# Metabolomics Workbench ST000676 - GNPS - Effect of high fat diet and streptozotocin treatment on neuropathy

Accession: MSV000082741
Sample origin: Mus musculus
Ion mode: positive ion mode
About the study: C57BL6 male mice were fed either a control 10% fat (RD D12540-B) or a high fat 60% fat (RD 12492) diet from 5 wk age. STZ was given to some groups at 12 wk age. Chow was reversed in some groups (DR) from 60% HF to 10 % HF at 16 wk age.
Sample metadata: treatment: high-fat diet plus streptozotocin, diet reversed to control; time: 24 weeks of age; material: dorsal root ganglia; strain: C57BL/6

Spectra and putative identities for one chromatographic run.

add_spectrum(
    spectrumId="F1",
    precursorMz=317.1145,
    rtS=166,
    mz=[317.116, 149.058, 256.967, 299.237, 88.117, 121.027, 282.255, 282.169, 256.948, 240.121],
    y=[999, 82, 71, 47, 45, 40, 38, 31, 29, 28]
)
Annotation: Unknown.

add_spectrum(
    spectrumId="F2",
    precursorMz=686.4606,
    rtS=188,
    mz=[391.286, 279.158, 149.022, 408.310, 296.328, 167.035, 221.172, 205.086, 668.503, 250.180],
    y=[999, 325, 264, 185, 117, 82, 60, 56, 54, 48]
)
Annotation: Unassigned.

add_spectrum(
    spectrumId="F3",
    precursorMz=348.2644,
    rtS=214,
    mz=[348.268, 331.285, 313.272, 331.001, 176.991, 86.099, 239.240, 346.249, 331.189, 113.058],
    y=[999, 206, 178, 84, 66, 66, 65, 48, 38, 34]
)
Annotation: No annotation.

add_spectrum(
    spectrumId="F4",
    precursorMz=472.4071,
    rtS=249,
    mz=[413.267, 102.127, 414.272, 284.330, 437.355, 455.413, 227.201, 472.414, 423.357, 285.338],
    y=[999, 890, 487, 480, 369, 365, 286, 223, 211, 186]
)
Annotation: No annotation.

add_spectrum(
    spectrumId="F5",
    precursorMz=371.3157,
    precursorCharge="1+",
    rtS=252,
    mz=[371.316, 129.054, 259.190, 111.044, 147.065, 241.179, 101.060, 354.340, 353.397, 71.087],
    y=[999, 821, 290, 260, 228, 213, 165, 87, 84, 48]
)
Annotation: C22H42O4, seen as [M+H]+. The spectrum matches Di(2-ethylhexyl) adipate, CCCCC(CC)COC(=O)CCCCC(=O)OCC(CC)CCCC (MSI level 2).
Peak formulas, by exact mass: 101.060: C5H9O2+; 111.044: C6H7O2+; 129.054: C6H9O3+; 147.065: C6H11O4+; 241.179: C14H25O3+ (piece *C(=O)CCCCC(=O)OCC(CC)CCCC); 259.190: C14H27O4+ (piece *OC(=O)CCCCC(=O)OCC(CC)CCCC); 371.316: C22H43O4+ precursor

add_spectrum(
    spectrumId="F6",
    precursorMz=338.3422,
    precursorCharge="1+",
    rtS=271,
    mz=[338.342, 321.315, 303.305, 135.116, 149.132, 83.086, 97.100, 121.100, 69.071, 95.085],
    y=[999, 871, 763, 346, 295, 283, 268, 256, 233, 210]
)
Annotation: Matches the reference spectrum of FA 22:1 amide: C22H43NO, ion [M+H]+.
Peak formulas, by exact mass: 83.086: C6H11+; 95.085: C7H11+; 97.100: C7H13+; 121.100: C9H13+; 135.116: C10H15+; 149.132: C11H17+; 303.305: C22H39+ (H2O + NH3 lost); 321.315: C22H41O+ (NH3 lost); 338.342: C22H44NO+ precursor

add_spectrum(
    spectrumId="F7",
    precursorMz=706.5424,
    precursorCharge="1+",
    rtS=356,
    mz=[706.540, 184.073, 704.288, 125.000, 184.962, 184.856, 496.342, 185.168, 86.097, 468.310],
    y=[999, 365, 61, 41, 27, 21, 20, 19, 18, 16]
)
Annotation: [M+H]+ of PC 30:0, C38H76NO8P (rule-based lipid annotation). Sum composition; the individual chains are not resolved.
Peak formulas, by exact mass: 86.097: C5H12N+; 125.000: C2H6O4P+; 184.073: C5H15NO4P+; 468.310: C22H47NO7P+; 496.342: C24H51NO7P+; 706.540: C38H77NO8P+ precursor

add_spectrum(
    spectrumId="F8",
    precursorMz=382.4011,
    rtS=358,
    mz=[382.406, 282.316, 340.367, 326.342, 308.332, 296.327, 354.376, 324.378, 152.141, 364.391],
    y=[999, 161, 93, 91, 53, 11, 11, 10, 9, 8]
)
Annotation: No confident match or formula.

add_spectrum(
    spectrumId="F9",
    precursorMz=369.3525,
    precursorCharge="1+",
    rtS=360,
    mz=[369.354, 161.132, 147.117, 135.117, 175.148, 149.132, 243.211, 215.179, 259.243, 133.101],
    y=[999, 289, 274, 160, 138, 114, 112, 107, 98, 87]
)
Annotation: Composition C27H45+; not identified further. Likely class: Steroids and steroid derivatives. (p = 1.00).
Peak formulas, by exact mass: 133.101: C10H13+; 135.117: C10H15+; 147.117: C11H15+; 149.132: C11H17+; 161.132: C12H17+; 175.148: C13H19+; 215.179: C16H23+; 243.211: C18H27+; 259.243: C19H31+; 369.354: C27H45+ precursor
